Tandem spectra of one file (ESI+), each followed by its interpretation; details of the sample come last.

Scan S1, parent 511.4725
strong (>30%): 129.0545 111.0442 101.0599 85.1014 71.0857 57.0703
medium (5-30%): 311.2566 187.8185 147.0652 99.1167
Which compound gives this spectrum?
Composition C32H63O4+; not identified further. Confidence 0.98.
Assigned peaks: 57.0703 = C4H9+; 71.0857 = C5H11+; 85.1014 = C6H13+; 99.1167 = C7H15+; 101.0599 = C5H9O2+; 111.0442 = C6H7O2+; 129.0545 = C6H9O3+; 147.0652 = C6H11O4+

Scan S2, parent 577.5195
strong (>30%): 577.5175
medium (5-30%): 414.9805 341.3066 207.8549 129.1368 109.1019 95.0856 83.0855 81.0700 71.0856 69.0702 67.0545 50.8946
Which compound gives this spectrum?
Composition C37H69O4+; not identified further. Confidence 0.95.
Assigned peaks: 67.0545 = C5H7+; 69.0702 = C5H9+; 71.0856 = C5H11+; 81.0700 = C6H9+; 83.0855 = C6H11+; 95.0856 = C7H11+; 109.1019 = C8H13+; 341.3066 = C21H41O3+; 577.5175 = C37H69O4+ precursor

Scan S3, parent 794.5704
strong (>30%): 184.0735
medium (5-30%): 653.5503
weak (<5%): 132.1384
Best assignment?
Composition C45H81NO8P+; not identified further. Confidence 0.99.
Assigned peaks: 184.0735 = C5H15NO4P+; 653.5503 = C43H73O4+

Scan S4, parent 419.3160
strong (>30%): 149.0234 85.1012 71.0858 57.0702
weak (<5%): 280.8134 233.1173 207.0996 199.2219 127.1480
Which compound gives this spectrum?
Formula only (level 4): ion C26H43O4+; adduct uncertain.
Assigned peaks: 57.0702 = C4H9+; 71.0858 = C5H11+; 85.1012 = C6H13+; 127.1480 = C9H19+; 149.0234 = C8H5O3+

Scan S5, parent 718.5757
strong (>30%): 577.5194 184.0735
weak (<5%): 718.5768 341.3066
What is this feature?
Level 3: PC O-32:1 | C40H80NO7P | [M+H]+.
Assigned peaks: 184.0735 = C5H15NO4P+; 341.3066 = C21H41O3+; 577.5194 = C37H69O4+; 718.5768 = C40H81NO7P+ precursor

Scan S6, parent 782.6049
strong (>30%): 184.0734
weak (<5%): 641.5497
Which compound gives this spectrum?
Composition C45H85NO7P+; not identified further. Class: Glycerophospholipids. Confidence 0.98.
Assigned peaks: 184.0734 = C5H15NO4P+; 641.5497 = C42H73O4+

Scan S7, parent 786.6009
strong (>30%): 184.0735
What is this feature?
Composition C44H85NO8P+; not identified further. Class: Glycerophospholipids. Confidence 1.00.
Assigned peaks: 184.0735 = C5H15NO4P+

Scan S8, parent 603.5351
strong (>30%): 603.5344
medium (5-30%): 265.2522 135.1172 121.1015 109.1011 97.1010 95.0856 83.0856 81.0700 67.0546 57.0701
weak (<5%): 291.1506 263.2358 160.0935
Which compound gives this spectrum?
Composition C39H71O4+; not identified further. Class: Glycerolipids. Confidence 1.00.
Assigned peaks: 57.0701 = C4H9+; 67.0546 = C5H7+; 81.0700 = C6H9+; 83.0856 = C6H11+; 95.0856 = C7H11+; 97.1010 = C7H13+; 109.1011 = C8H13+; 121.1015 = C9H13+; 135.1172 = C10H15+; 265.2522 = C18H33O+; 603.5344 = C39H71O4+ precursor

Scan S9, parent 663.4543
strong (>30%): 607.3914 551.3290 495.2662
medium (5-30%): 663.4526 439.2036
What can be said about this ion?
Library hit: Tris(2,4-di-tert-butylphenyl)phosphate; C42H63O4P; [M+H]+; CC(C)(C)c1ccc(OP(=O)(Oc2ccc(C(C)(C)C)cc2C(C)(C)C)Oc2ccc(C(C)(C)C)cc2C(C)(C)C)c(C(C)(C)C)c1. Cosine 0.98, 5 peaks.
Assigned peaks: 439.2036 = C26H32O4P+; 495.2662 = C30H40O4P+; 551.3290 = C34H48O4P+; 607.3914 = C38H56O4P+ (loss of C4H8); 663.4526 = C42H64O4P+ precursor

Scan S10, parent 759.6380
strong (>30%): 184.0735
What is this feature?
[M+H]+ of SM 38:1;O2, C43H87N2O6P. Confidence 1.00.
Assigned peaks: 184.0735 = C5H15NO4P+

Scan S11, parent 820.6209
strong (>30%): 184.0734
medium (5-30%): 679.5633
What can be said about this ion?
Level 3: PC O-40:6 | C48H86NO7P | [M+H]+. Sum composition; the individual chains are not resolved.
Assigned peaks: 184.0734 = C5H15NO4P+; 679.5633 = C38H80O7P+

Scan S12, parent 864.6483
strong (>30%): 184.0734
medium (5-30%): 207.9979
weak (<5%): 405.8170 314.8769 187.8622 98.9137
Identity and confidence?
phosphatidylcholine; PC 42:5; C50H90NO8P; [M+H]+.
Assigned peaks: 184.0734 = C5H15NO4P+

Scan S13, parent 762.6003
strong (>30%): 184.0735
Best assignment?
Ion C42H85NO8P+, likely [M+H]+ of C42H84NO8P; structure open. Class: Glycerophospholipids. Confidence 1.00.
Assigned peaks: 184.0735 = C5H15NO4P+

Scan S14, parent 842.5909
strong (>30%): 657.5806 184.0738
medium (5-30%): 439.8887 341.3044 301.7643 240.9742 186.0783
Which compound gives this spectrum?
Level 3: PS 40:3 | C46H84NO10P | [M+H]+.
Assigned peaks: 240.9742 = C5H6O9P+; 341.3044 = C21H41O3+; 657.5806 = C43H77O4+

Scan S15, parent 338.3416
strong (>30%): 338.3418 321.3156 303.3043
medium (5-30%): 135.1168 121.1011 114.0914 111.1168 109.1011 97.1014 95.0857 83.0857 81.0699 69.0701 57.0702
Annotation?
FA 22:1 amide, C22H43NO, [M+H]+ (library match).
Assigned peaks: 57.0702 = C4H9+; 69.0701 = C5H9+; 81.0699 = C6H9+; 83.0857 = C6H11+; 95.0857 = C7H11+; 97.1014 = C7H13+; 109.1011 = C8H13+; 111.1168 = C8H15+; 114.0914 = C6H12NO+; 121.1011 = C9H13+; 135.1168 = C10H15+; 303.3043 = C22H39+ (loss of H2O + NH3); 321.3156 = C22H41O+ (loss of NH3); 338.3418 = C22H44NO+ precursor

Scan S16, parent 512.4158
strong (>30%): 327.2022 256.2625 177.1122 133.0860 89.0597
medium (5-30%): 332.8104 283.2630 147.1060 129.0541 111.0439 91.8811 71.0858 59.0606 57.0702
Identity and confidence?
Ion C26H58NO8+, likely [M+NH4]+ of C26H54O8; structure open. Confidence 0.91.
Chance of each structure for C26H54O8 [M+NH4]+: Dodecylheptaglycol, CCCCCCCCCCCCOCCOCCOCCOCCOCCOCCOCCO (30%); CCCCCCCCCCC(C)OCCOCCOCCOCCOCCOCCOCCO (in silico) (5%); something else (65%)
Assigned peaks: 57.0702 = C4H9+; 71.0858 = C5H11+; 89.0597 = C4H9O2+; 111.0439 = C6H7O2+; 129.0541 = C6H9O3+; 133.0860 = C6H13O3+; 177.1122 = C8H17O4+; 327.2022 = C14H31O8+

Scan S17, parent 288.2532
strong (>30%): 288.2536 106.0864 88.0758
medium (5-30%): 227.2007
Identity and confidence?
Lauryl diethanolamide, CCCCCCCCCCCC(=O)N(CCO)CCO or a close isomer (C16H33NO3, [M+H]+). Class: Fatty Acyls. Confidence 0.99.
Chance of each structure for C16H33NO3 [M+H]+: Lauryl diethanolamide, CCCCCCCCCCCC(=O)N(CCO)CCO (16%); something else (84%)
Assigned peaks: 88.0758 = C4H10NO+; 106.0864 = C4H12NO2+; 227.2007 = C14H27O2+ (loss of C2H7NO); 288.2536 = C16H34NO3+ precursor

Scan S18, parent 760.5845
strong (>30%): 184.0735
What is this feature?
Ion C42H83NO8P+, likely [M+H]+ of C42H82NO8P; structure open. Class: Glycerophospholipids. Confidence 0.94.
Assigned peaks: 184.0735 = C5H15NO4P+

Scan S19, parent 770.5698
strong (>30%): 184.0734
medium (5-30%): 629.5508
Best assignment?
Composition C43H81NO8P+; not identified further. Confidence 0.99.
Assigned peaks: 184.0734 = C5H15NO4P+; 629.5508 = C41H73O4+

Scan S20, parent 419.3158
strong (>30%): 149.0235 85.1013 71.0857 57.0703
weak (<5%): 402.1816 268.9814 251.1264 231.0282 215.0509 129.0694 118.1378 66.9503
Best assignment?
C26H43O4+ fits the precursor and fragments; [M+H]+ of C26H42O4. Structure not assigned.
Assigned peaks: 57.0703 = C4H9+; 71.0857 = C5H11+; 85.1013 = C6H13+; 149.0235 = C8H5O3+

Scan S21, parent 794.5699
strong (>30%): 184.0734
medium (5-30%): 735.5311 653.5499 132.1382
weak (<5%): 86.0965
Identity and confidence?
Composition C45H81NO8P+; not identified further. Class: Glycerophospholipids. Confidence 0.98.
Assigned peaks: 86.0965 = C5H12N+; 132.1382 = C7H18NO+; 184.0734 = C5H15NO4P+; 653.5499 = C43H73O4+; 735.5311 = C43H76O7P+ (loss of C2H5NO)

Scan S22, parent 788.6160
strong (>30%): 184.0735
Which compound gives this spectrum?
[M+H]+ of PC 36:1, C44H86NO8P. Confidence 0.97.
Assigned peaks: 184.0735 = C5H15NO4P+

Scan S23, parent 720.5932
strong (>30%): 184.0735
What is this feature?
[M+H]+ of PC O-32:0, C40H82NO7P. Confidence 0.91.
Assigned peaks: 184.0735 = C5H15NO4P+

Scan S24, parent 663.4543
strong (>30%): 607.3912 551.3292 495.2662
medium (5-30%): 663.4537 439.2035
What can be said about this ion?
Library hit: Tris(2,4-di-tert-butylphenyl)phosphate; C42H63O4P; [M+H]+; CC(C)(C)c1ccc(OP(=O)(Oc2ccc(C(C)(C)C)cc2C(C)(C)C)Oc2ccc(C(C)(C)C)cc2C(C)(C)C)c(C(C)(C)C)c1. Belongs to Organic acids and derivatives > Organic phosphoric acids and derivatives. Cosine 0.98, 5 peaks.
Assigned peaks: 439.2035 = C26H32O4P+; 495.2662 = C30H40O4P+; 551.3292 = C34H48O4P+; 607.3912 = C38H56O4P+ (loss of C4H8); 663.4537 = C42H64O4P+ precursor

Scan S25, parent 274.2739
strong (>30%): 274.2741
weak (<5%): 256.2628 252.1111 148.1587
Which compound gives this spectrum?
Composition C16H36NO2+; not identified further. Confidence 0.90.
Assigned peaks: 256.2628 = C16H34NO+ (loss of H2O); 274.2741 = C16H36NO2+ precursor

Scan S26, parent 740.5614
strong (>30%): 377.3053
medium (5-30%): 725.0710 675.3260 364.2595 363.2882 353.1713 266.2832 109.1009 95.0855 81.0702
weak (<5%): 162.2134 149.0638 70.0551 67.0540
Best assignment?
Composition C42H79NO7P+; not identified further. Class: Glycerophospholipids. Confidence 0.96.
Assigned peaks: 67.0540 = C5H7+; 81.0702 = C6H9+; 95.0855 = C7H11+; 109.1009 = C8H13+; 353.1713 = C15H30O7P+; 363.2882 = C23H39O3+; 364.2595 = C22H36O4+•; 377.3053 = C24H41O3+

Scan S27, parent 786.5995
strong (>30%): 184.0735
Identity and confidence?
Composition C44H85NO8P+; not identified further. Confidence 1.00.
Assigned peaks: 184.0735 = C5H15NO4P+

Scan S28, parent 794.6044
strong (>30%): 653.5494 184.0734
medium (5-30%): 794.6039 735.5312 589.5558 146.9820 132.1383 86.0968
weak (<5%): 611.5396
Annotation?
Composition C44H86NNaO7P+; not identified further. Another ion of the same compound would help confirm this. Confidence 0.95.
Assigned peaks: 86.0968 = C5H12N+; 132.1383 = C7H18NO+; 146.9820 = C2H5NaO4P+; 735.5312 = C41H77NaO7P+ (loss of C3H9N); 794.6039 = C44H86NNaO7P+ precursor

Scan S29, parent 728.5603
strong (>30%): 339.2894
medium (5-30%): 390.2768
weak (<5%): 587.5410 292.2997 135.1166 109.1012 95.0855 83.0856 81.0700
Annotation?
Composition C41H79NO7P+; not identified further. Class: Glycerophospholipids. Confidence 1.00.
Assigned peaks: 81.0700 = C6H9+; 95.0855 = C7H11+; 339.2894 = C21H39O3+; 390.2768 = C20H41NO4P+

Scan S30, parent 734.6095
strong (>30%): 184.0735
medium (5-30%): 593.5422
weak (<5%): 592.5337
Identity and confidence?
Lipid: PC O-33:0 (C41H84NO7P, [M+H]+).
Assigned peaks: 184.0735 = C5H15NO4P+

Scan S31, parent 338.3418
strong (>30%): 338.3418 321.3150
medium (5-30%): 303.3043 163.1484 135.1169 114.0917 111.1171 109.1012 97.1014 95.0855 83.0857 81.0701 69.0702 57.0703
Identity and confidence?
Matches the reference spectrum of FA 22:1 amide: C22H43NO, ion [M+H]+.
Assigned peaks: 57.0703 = C4H9+; 69.0702 = C5H9+; 81.0701 = C6H9+; 83.0857 = C6H11+; 95.0855 = C7H11+; 97.1014 = C7H13+; 109.1012 = C8H13+; 111.1171 = C8H15+; 114.0917 = C6H12NO+; 135.1169 = C10H15+; 163.1484 = C12H19+; 303.3043 = C22H39+ (loss of H2O + NH3); 321.3150 = C22H41O+ (loss of NH3); 338.3418 = C22H44NO+ precursor

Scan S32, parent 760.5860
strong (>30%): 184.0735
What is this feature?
[M+H]+ of PC 34:1, C42H82NO8P (rule-based lipid annotation).
Assigned peaks: 184.0735 = C5H15NO4P+

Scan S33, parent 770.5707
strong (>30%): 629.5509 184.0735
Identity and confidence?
Composition C43H81NO8P+; not identified further. Class: Glycerophospholipids. Confidence 1.00.
Assigned peaks: 184.0735 = C5H15NO4P+; 629.5509 = C41H73O4+

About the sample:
Sample origin: Homo sapiens
Mass spectrometer: Thermo Q Exactive Orbitrap
Extract: butanol-methanol (1:1)
Method: positive polarity, reversed-phase C18
Strain: LNCaP AI
Material: LNCaP AI cells
Sample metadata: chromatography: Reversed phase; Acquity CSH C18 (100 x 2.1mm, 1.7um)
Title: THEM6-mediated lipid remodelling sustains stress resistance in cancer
